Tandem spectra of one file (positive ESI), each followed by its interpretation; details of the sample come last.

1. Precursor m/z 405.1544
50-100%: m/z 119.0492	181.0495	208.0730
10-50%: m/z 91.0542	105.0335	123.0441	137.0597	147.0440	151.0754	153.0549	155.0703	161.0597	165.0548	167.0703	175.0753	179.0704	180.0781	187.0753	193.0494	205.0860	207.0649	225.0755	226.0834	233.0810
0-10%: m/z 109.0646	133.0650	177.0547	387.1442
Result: Likely formula C21H24O8 ([M+H]+, ion C21H25O8+). It comes off at 3.4 min.
Fragment ions: 387.1442 C21H23O7+ (H2O lost); 233.0810 C13H13O4+ (C8H12O4 lost); 226.0834 C11H14O5+•; 225.0755 C11H13O5+ (C10H12O3 lost); 208.0730 C11H12O4+•; 207.0649 C11H11O4+ (C10H14O4 lost); 205.0860 C12H13O3+; 193.0494 C10H9O4+; 187.0753 C12H11O2+; 181.0495 C9H9O4+; 180.0781 C10H12O3+•; 179.0704 C10H11O3+; 177.0547 C10H9O3+; 175.0753 C11H11O2+; 167.0703 C9H11O3+; 165.0548 C9H9O3+; 161.0597 C10H9O2+; 155.0703 C8H11O3+; 153.0549 C8H9O3+; 151.0754 C9H11O2+; 147.0440 C9H7O2+; 137.0597 C8H9O2+; 133.0650 C9H9O+; 123.0441 C7H7O2+; 119.0492 C8H7O+; 109.0646 C7H9O+; 105.0335 C7H5O+; 91.0542 C7H7+
Ranked candidates for C21H24O8 [M+H]+: 14% COc1cc(C=CCO)ccc1OC(CO)C(=O)c1cc(OC)c(O)c(OC)c1 (in silico); 86% none of these

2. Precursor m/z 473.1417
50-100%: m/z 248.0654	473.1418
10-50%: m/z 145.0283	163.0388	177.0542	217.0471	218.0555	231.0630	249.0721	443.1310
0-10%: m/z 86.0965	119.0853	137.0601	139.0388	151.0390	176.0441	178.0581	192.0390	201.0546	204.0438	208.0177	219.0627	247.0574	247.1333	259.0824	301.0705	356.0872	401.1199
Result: Composition C22H26NaO10+; not identified further. It comes off at 3.3 min.
Fragment ions: 473.1418 C22H26NaO10+ precursor; 443.1310 C21H24NaO9+ (CH2O lost); 401.1199 C19H22NaO8+ (C3H4O2 lost); 248.0654 C11H13NaO5+•; 231.0630 C11H12NaO4+; 219.0627 C10H12NaO4+; 218.0555 C10H11NaO4+•; 217.0471 C10H10NaO4+; 177.0542 C10H9O3+; 163.0388 C9H7O3+; 145.0283 C9H5O2+; 139.0388 C7H7O3+

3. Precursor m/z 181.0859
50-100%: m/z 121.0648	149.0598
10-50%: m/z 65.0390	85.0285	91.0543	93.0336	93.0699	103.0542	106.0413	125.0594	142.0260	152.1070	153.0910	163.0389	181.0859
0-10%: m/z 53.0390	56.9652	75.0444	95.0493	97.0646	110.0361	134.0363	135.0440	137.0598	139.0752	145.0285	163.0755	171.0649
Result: Composition C10H13O3+; not identified further. It comes off at 3.3 min.
Fragment ions: 181.0859 C10H13O3+ precursor; 163.0755 C10H11O2+ (H2O lost); 153.0910 C9H13O2+ (CO lost); 149.0598 C9H9O2+ (CH4O lost); 139.0752 C8H11O2+ (C2H2O lost); 137.0598 C8H9O2+ (C2H4O lost); 135.0440 C8H7O2+ (C2H6O lost); 125.0594 C7H9O2+ (C3H4O lost); 121.0648 C8H9O+ (C2H4O2 lost); 106.0413 C7H6O+•; 103.0542 C8H7+ (C2H6O3 lost); 97.0646 C6H9O+ (C4H4O2 lost); 95.0493 C6H7O+ (C4H6O2 lost); 93.0699 C7H9+ (C3H4O3 lost); 93.0336 C6H5O+ (C4H8O2 lost); 91.0543 C7H7+ (C3H6O3 lost); 85.0285 C4H5O2+ (C6H8O lost); 75.0444 C3H7O2+ (C7H6O lost); 65.0390 C5H5+ (C5H8O3 lost); 53.0390 C4H5+ (C6H8O3 lost)

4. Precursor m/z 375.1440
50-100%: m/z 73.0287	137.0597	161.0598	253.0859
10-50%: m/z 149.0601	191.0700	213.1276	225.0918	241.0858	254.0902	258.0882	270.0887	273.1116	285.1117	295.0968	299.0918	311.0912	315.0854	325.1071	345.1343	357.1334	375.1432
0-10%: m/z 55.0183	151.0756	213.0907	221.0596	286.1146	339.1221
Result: Composition C20H23O7+; not identified further. It comes off at 3.3 min.
Fragment ions: 375.1432 C20H23O7+ precursor; 357.1334 C20H21O6+ (H2O lost); 345.1343 C19H21O6+ (CH2O lost); 339.1221 C20H19O5+ (2 H2O lost); 325.1071 C19H17O5+ (CH6O2 lost); 315.0854 C17H15O6+ (C3H8O lost); 311.0912 C18H15O5+ (C2H8O2 lost); 299.0918 C17H15O5+ (C3H8O2 lost); 295.0968 C18H15O4+ (C2H8O3 lost); 285.1117 C17H17O4+ (C3H6O3 lost); 273.1116 C16H17O4+ (C4H6O3 lost); 270.0887 C16H14O4+•; 258.0882 C15H14O4+•; 253.0859 C16H13O3+ (C4H10O4 lost); 241.0858 C15H13O3+ (C5H10O4 lost); 225.0918 C15H13O2+ (C5H10O5 lost); 213.1276 C15H17O+ (C5H6O6 lost); 213.0907 C14H13O2+ (C6H10O5 lost); 191.0700 C11H11O3+ (C9H12O4 lost); 161.0598 C10H9O2+; 151.0756 C9H11O2+; 149.0601 C9H9O2+; 137.0597 C8H9O2+; 73.0287 C3H5O2+; 55.0183 C3H3O+

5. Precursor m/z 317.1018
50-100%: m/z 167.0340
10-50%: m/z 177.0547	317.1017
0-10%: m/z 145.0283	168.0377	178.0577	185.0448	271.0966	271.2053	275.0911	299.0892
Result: Likely formula C17H16O6 ([M+H]+, ion C17H17O6+). It comes off at 3.5 min.
Fragment ions: 317.1017 C17H17O6+ precursor; 177.0547 C10H9O3+ (C7H8O3 lost); 167.0340 C8H7O4+ (C9H10O2 lost); 145.0283 C9H5O2+ (C8H12O4 lost)
Ranked candidates for C17H16O6 [M+H]+: 10% COc1cc(O)c(C(=O)C=Cc2ccc(O)c(OC)c2)c(O)c1; 8% Eriodictyol 7,3'-dimethyl ether, COc1cc(O)c2c(c1)OC(c1ccc(O)c(OC)c1)CC2=O; 82% none of these

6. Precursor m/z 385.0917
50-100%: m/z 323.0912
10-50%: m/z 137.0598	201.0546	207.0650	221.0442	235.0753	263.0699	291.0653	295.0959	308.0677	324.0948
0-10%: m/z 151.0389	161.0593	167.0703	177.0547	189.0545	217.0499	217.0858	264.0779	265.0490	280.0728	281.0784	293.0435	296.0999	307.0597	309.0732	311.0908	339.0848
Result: Composition C20H17O8+; not identified further. It comes off at 3.3 min.
Fragment ions: 323.0912 C19H15O5+ (CH2O3 lost); 311.0908 C18H15O5+ (C2H2O3 lost); 308.0677 C18H12O5+•; 307.0597 C18H11O5+ (C2H6O3 lost); 295.0959 C18H15O4+ (C2H2O4 lost); 293.0435 C17H9O5+ (C3H8O3 lost); 291.0653 C18H11O4+ (C2H6O4 lost); 265.0490 C16H9O4+ (C4H8O4 lost); 263.0699 C17H11O3+ (C3H6O5 lost); 235.0753 C16H11O2+ (C4H6O6 lost); 221.0442 C11H9O5+ (C9H8O3 lost); 217.0858 C13H13O3+ (C7H4O5 lost); 207.0650 C11H11O4+ (C9H6O4 lost); 201.0546 C12H9O3+ (C8H8O5 lost); 189.0545 C11H9O3+ (C9H8O5 lost); 167.0703 C9H11O3+; 151.0389 C8H7O3+; 137.0598 C8H9O2+

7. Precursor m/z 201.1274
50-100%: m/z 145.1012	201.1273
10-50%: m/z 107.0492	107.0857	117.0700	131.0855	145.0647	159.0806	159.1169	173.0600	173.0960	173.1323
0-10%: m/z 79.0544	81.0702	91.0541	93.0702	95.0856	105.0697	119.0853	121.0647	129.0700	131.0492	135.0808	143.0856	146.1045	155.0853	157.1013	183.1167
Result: Composition C14H17O+; not identified further. It comes off at 3.3 min.
Fragment ions: 201.1273 C14H17O+ precursor; 183.1167 C14H15+ (H2O lost); 173.1323 C13H17+ (CO lost); 173.0960 C12H13O+ (C2H4 lost); 159.1169 C12H15+ (C2H2O lost); 159.0806 C11H11O+ (C3H6 lost); 157.1013 C12H13+ (C2H4O lost); 155.0853 C12H11+ (C2H6O lost); 145.1012 C11H13+ (C3H4O lost); 145.0647 C10H9O+ (C4H8 lost); 143.0856 C11H11+ (C3H6O lost); 135.0808 C9H11O+ (C5H6 lost); 131.0855 C10H11+ (C4H6O lost); 131.0492 C9H7O+ (C5H10 lost); 129.0700 C10H9+ (C4H8O lost); 121.0647 C8H9O+ (C6H8 lost); 119.0853 C9H11+ (C5H6O lost); 117.0700 C9H9+ (C5H8O lost); 107.0857 C8H11+ (C6H6O lost); 107.0492 C7H7O+ (C7H10 lost); 105.0697 C8H9+ (C6H8O lost); 95.0856 C7H11+ (C7H6O lost); 93.0702 C7H9+ (C7H8O lost); 91.0541 C7H7+ (C7H10O lost); 81.0702 C6H9+ (C8H8O lost); 79.0544 C6H7+ (C8H10O lost)

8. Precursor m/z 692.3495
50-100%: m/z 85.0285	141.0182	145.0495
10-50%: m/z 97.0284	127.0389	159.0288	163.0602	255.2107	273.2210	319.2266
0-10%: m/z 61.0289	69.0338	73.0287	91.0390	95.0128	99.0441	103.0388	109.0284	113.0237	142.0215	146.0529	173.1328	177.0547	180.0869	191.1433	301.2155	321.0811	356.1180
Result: Likely formula C32H50O15 ([M+NH4]+, ion C32H54NO15+). It comes off at 3.4 min.
Fragment ions: 356.1180 C12H22NO11+; 321.0811 C12H17O10+; 319.2266 C20H31O3+; 301.2155 C20H29O2+; 273.2210 C19H29O+; 255.2107 C19H27+; 163.0602 C6H11O5+; 159.0288 C6H7O5+; 145.0495 C6H9O4+; 141.0182 C6H5O4+; 127.0389 C6H7O3+; 109.0284 C6H5O2+; 99.0441 C5H7O2+; 97.0284 C5H5O2+; 95.0128 C5H3O2+; 91.0390 C3H7O3+; 85.0285 C4H5O2+; 69.0338 C4H5O+; 61.0289 C2H5O2+

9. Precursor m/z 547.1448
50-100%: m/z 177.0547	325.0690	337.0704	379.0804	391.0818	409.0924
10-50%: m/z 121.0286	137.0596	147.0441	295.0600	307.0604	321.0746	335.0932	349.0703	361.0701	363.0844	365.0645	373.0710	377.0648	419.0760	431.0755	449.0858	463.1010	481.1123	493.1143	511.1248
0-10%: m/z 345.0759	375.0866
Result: Composition C26H27O13+; not identified further. Likely class: Flavonoids. It comes off at 3.5 min.
Fragment ions: 511.1248 C26H23O11+ (2 H2O lost); 493.1143 C26H21O10+ (3 H2O lost); 481.1123 C25H21O10+ (CH6O3 lost); 463.1010 C25H19O9+ (CH8O4 lost); 449.0858 C24H17O9+ (C2H10O4 lost); 431.0755 C24H15O8+ (C2H12O5 lost); 419.0760 C23H15O8+ (C3H12O5 lost); 409.0924 C22H17O8+ (C4H10O5 lost); 379.0804 C21H15O7+ (C5H12O6 lost); 365.0645 C20H13O7+ (C6H14O6 lost); 349.0703 C20H13O6+ (C6H14O7 lost); 337.0704 C19H13O6+; 321.0746 C19H13O5+; 307.0604 C18H11O5+; 295.0600 C17H11O5+; 177.0547 C10H9O3+; 147.0441 C9H7O2+; 137.0596 C8H9O2+; 121.0286 C7H5O2+

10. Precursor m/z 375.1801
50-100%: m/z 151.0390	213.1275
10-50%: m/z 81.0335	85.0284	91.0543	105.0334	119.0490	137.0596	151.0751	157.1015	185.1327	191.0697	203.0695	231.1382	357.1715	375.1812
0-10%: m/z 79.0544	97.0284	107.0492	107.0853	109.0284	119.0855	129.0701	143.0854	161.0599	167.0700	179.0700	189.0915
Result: Composition C21H27O6+; not identified further. It comes off at 3.4 min.
Fragment ions: 375.1812 C21H27O6+ precursor; 231.1382 C15H19O2+ (C6H8O4 lost); 213.1275 C15H17O+ (C6H10O5 lost); 203.0695 C12H11O3+ (C9H16O3 lost); 191.0697 C11H11O3+ (C10H16O3 lost); 189.0915 C12H13O2+ (C9H14O4 lost); 185.1327 C14H17+ (C7H10O6 lost); 179.0700 C10H11O3+ (C11H16O3 lost); 167.0700 C9H11O3+; 161.0599 C10H9O2+; 157.1015 C12H13+; 151.0751 C9H11O2+; 151.0390 C8H7O3+; 143.0854 C11H11+; 137.0596 C8H9O2+; 129.0701 C10H9+; 119.0855 C9H11+; 119.0490 C8H7O+; 109.0284 C6H5O2+; 107.0853 C8H11+; 107.0492 C7H7O+; 105.0334 C7H5O+; 97.0284 C5H5O2+; 91.0543 C7H7+; 85.0284 C4H5O2+; 81.0335 C5H5O+; 79.0544 C6H7+

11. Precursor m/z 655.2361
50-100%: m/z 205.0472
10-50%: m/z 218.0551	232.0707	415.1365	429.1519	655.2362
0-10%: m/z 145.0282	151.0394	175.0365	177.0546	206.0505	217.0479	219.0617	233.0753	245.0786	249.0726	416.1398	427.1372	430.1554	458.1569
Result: Likely formula C32H40O13 ([M+Na]+, ion C32H40NaO13+). It comes off at 3.5 min.
Fragment ions: 655.2362 C32H40NaO13+ precursor; 429.1519 C21H26NaO8+; 415.1365 C20H24NaO8+; 249.0726 C11H14NaO5+; 245.0786 C12H14NaO4+; 232.0707 C11H13NaO4+•; 218.0551 C10H11NaO4+•; 205.0472 C9H10NaO4+; 177.0546 C10H9O3+
Ranked candidates for C32H40O13 [M+Na]+: 8% COc1cc(C(O)C(CO)Oc2c(OC)cc(C(O)C(CO)Oc3c(OC)cc(C=CCO)cc3OC)cc2OC)ccc1O (in silico); 3% COc1cc(C(O)C(CO)Oc2c(OC)cc(C=CCO)cc2OC)ccc1OC(CO)C(O)c1cc(OC)c(O)c(OC)c1 (in silico); 89% none of these

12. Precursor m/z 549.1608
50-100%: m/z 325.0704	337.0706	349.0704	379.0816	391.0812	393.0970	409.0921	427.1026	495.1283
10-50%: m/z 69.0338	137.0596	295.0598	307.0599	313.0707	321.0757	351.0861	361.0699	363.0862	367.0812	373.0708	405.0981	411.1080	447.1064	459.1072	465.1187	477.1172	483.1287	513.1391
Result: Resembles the [M+H]+ spectrum of Isoschaftoside (O=c1cc(-c2ccc(O)cc2)oc2c(C3OC(CO)C(O)C(O)C3O)c(O)c(C3OCC(O)C(O)C3O)c(O)c12, m/z 565.1552); the precursor differs by -O. Formula C26H28O13, [M+H]+. Suggests one oxygen fewer (a deoxy form). The scaffold is a hypothesis. It comes off at 3.3 min.
Fragment ions: 513.1391 C26H25O11+ (2 H2O lost); 495.1283 C26H23O10+ (3 H2O lost); 483.1287 C25H23O10+ (CH6O3 lost); 477.1172 C26H21O9+ (H8O4 lost); 465.1187 C25H21O9+ (CH8O4 lost); 459.1072 C26H19O8+ (H10O5 lost); 447.1064 C25H19O8+ (CH10O5 lost); 427.1026 C22H19O9+ (C4H10O4 lost); 411.1080 C22H19O8+ (C4H10O5 lost); 405.0981 C23H17O7+ (C3H12O6 lost); 367.0812 C20H15O7+ (C6H14O6 lost); 351.0861 C20H15O6+ (C6H14O7 lost); 337.0706 C19H13O6+; 325.0704 C18H13O6+; 321.0757 C19H13O5+; 313.0707 C17H13O6+; 307.0599 C18H11O5+; 295.0598 C17H11O5+

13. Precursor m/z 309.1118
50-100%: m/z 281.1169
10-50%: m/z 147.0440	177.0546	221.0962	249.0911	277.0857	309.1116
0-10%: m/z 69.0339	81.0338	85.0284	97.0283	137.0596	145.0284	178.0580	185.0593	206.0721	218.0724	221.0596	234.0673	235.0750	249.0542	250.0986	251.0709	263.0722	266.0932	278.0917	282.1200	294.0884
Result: Composition C19H17O4+; not identified further. It comes off at 3.3 min.
Fragment ions: 309.1116 C19H17O4+ precursor; 281.1169 C18H17O3+ (CO lost); 277.0857 C18H13O3+ (CH4O lost); 249.0911 C17H13O2+ (C2H4O2 lost); 221.0962 C16H13O+ (C3H4O3 lost); 177.0546 C10H9O3+ (C9H8O lost); 147.0440 C9H7O2+ (C10H10O2 lost); 145.0284 C9H5O2+ (C10H12O2 lost)

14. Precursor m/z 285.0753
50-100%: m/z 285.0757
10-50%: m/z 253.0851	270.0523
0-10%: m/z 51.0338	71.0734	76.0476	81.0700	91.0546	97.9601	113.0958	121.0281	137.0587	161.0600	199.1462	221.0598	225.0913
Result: Likely formula C16H12O5 ([M+H]+, ion C16H13O5+). It comes off at 3.5 min.
Fragment ions: 285.0757 C16H13O5+ precursor; 270.0523 C15H10O5+•; 221.0598 C15H9O2+ (CH2O2 + H2O lost); 161.0600 C10H9O2+ (C6H4O3 lost); 137.0587 C8H9O2+ (C8H4O3 lost)

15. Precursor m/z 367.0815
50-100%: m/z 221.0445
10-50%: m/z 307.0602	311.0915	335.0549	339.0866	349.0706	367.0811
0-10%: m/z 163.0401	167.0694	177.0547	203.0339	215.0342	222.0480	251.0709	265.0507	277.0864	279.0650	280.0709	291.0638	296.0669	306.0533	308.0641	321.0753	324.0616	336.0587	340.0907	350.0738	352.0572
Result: Composition C20H15O7+; not identified further. It comes off at 3.3 min.
Fragment ions: 367.0811 C20H15O7+ precursor; 349.0706 C20H13O6+ (H2O lost); 339.0866 C19H15O6+ (CO lost); 335.0549 C19H11O6+ (CH4O lost); 321.0753 C19H13O5+ (CH2O2 lost); 311.0915 C18H15O5+ (C2O2 lost); 307.0602 C18H11O5+ (C2H4O2 lost); 279.0650 C17H11O4+ (C3H4O3 lost); 251.0709 C16H11O3+ (C4H4O4 lost); 221.0445 C11H9O5+ (C9H6O2 lost); 203.0339 C11H7O4+ (C9H8O3 lost); 177.0547 C10H9O3+ (C10H6O4 lost)

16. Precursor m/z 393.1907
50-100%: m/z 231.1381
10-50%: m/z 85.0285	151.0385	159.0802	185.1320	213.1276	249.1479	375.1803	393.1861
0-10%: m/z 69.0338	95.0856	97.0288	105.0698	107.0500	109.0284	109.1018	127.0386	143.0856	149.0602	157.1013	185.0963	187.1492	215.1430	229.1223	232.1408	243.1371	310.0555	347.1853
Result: Composition C21H29O7+; not identified further. It comes off at 3.4 min.
Fragment ions: 393.1861 C21H29O7+ precursor; 375.1803 C21H27O6+ (H2O lost); 347.1853 C20H27O5+ (CH2O2 lost); 249.1479 C15H21O3+ (C6H8O4 lost); 243.1371 C16H19O2+ (C5H10O5 lost); 231.1381 C15H19O2+ (C6H10O5 lost); 229.1223 C15H17O2+ (C6H12O5 lost); 215.1430 C15H19O+ (C6H10O6 lost); 213.1276 C15H17O+ (C6H12O6 lost); 185.1320 C14H17+; 185.0963 C13H13O+; 159.0802 C11H11O+; 157.1013 C12H13+; 151.0385 C8H7O3+; 149.0602 C9H9O2+; 143.0856 C11H11+; 127.0386 C6H7O3+; 109.0284 C6H5O2+; 105.0698 C8H9+; 95.0856 C7H11+; 85.0285 C4H5O2+; 69.0338 C4H5O+

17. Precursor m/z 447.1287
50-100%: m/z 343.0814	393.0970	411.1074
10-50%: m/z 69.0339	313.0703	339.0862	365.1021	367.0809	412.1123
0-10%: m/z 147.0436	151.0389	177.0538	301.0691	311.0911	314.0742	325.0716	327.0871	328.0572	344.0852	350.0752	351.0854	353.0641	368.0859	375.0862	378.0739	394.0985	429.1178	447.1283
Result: Composition C22H23O10+; not identified further. Likely class: Flavonoids. It comes off at 3.5 min.
Fragment ions: 447.1283 C22H23O10+ precursor; 429.1178 C22H21O9+ (H2O lost); 411.1074 C22H19O8+ (2 H2O lost); 393.0970 C22H17O7+ (3 H2O lost); 367.0809 C20H15O7+ (C2H8O3 lost); 365.1021 C21H17O6+ (CH6O4 lost); 351.0854 C20H15O6+ (C2H8O4 lost); 343.0814 C18H15O7+ (C4H8O3 lost); 339.0862 C19H15O6+ (C3H8O4 lost); 327.0871 C18H15O6+ (C4H8O4 lost); 325.0716 C18H13O6+ (C4H10O4 lost); 313.0703 C17H13O6+ (C5H10O4 lost); 177.0538 C10H9O3+; 151.0389 C8H7O3+; 69.0339 C4H5O+

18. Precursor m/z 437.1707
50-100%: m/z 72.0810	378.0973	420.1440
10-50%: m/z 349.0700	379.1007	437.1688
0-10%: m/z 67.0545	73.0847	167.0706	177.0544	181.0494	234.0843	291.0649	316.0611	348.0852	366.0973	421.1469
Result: Tentative composition C24H25N2O6+. It comes off at 3.5 min.
Fragment ions: 437.1688 C24H25N2O6+ precursor; 420.1440 C24H22NO6+ (NH3 lost); 378.0973 C21H16NO6+ (C3H9N lost); 366.0973 C20H16NO6+ (C4H9N lost); 349.0700 C20H13O6+ (C4H12N2 lost); 177.0544 C10H9O3+; 72.0810 C4H10N+

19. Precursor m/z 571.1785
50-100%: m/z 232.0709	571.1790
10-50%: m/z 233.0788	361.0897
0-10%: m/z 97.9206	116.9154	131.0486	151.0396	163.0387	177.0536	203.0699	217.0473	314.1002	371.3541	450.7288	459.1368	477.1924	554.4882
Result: Likely formula C27H32O12 ([M+Na]+, ion C27H32NaO12+). It comes off at 3.5 min.
Fragment ions: 571.1790 C27H32NaO12+ precursor; 361.0897 C16H18NaO8+; 233.0788 C11H14NaO4+; 232.0709 C11H13NaO4+•; 217.0473 C10H10NaO4+; 203.0699 C12H11O3+; 163.0387 C9H7O3+; 151.0396 C8H7O3+; 131.0486 C9H7O+
Ranked candidates for C27H32O12 [M+Na]+: 12% COc1cc(C=CC(=O)OCC2OC(Oc3c(OC)cc(C=CCO)cc3OC)C(O)C(O)C2O)ccc1O (in silico); 88% none of these

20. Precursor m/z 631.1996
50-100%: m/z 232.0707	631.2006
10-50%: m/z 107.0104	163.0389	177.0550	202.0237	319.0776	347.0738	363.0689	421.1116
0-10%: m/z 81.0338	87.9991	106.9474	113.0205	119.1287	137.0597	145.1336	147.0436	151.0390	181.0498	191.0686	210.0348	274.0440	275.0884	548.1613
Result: Likely formula C29H36O14 ([M+Na]+, ion C29H36NaO14+). It comes off at 3.3 min.
Fragment ions: 631.2006 C29H36NaO14+ precursor; 363.0689 C15H16NaO9+; 347.0738 C15H16NaO8+; 319.0776 C14H16NaO7+; 275.0884 C13H16NaO5+; 232.0707 C11H13NaO4+•; 202.0237 C9H7NaO4+•; 191.0686 C9H12NaO3+; 181.0498 C9H9O4+; 177.0550 C10H9O3+; 163.0389 C9H7O3+; 151.0390 C8H7O3+; 147.0436 C9H7O2+; 137.0597 C8H9O2+; 113.0205 C3H6NaO3+; 107.0104 C4H4NaO2+; 81.0338 C5H5O+
Ranked candidates for C29H36O14 [M+Na]+: 14% COc1cc(C=CCO)cc(OC)c1OC(CO)COC1OC(COC(=O)C=Cc2ccc(O)c(O)c2)C(O)C(O)C1O (in silico); 86% none of these

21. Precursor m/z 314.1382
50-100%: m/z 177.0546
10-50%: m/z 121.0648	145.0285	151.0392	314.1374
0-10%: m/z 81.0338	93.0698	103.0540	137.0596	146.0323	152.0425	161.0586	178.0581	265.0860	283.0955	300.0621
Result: Composition C18H20NO4+; not identified further. It comes off at 3.5 min.
Fragment ions: 314.1374 C18H20NO4+ precursor; 177.0546 C10H9O3+ (C8H11NO lost); 151.0392 C8H7O3+ (C10H13NO lost); 145.0285 C9H5O2+ (C9H15NO2 lost); 137.0596 C8H9O2+ (C10H11NO2 lost); 121.0648 C8H9O+ (C10H11NO3 lost)

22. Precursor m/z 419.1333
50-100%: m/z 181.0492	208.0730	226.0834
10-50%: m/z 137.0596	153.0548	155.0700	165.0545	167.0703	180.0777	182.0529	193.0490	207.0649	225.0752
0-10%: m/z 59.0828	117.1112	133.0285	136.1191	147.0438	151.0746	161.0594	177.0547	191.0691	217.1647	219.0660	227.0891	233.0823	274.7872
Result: Likely formula C21H22O9 ([M+H]+, ion C21H23O9+). Likely class: Organooxygen compounds. It comes off at 3.5 min.
Fragment ions: 226.0834 C11H14O5+•; 225.0752 C11H13O5+ (C10H10O4 lost); 219.0660 C12H11O4+; 208.0730 C11H12O4+•; 207.0649 C11H11O4+; 193.0490 C10H9O4+; 181.0492 C9H9O4+; 180.0777 C10H12O3+•; 177.0547 C10H9O3+; 167.0703 C9H11O3+; 165.0545 C9H9O3+; 161.0594 C10H9O2+; 155.0700 C8H11O3+; 153.0548 C8H9O3+; 151.0746 C9H11O2+; 147.0438 C9H7O2+; 137.0596 C8H9O2+; 133.0285 C8H5O2+
Ranked candidates for C21H22O9 [M+H]+: 15% COc1cc(C=CC(=O)O)ccc1OC(CO)C(=O)c1cc(OC)c(O)c(OC)c1 (in silico); 85% none of these

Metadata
Source given for the study: C57BL/6N
Mass spectrometer: Q Exactive
This injection: method: C18 reverse phase, positive mode, Q Exactive; material: rodent bedding; latitude and longitude as deposited: 42.06 N, 87.67 W; time: pre sleep deprivation; extract: methanol-water (1:1)
Title: ONR Primary - Stool
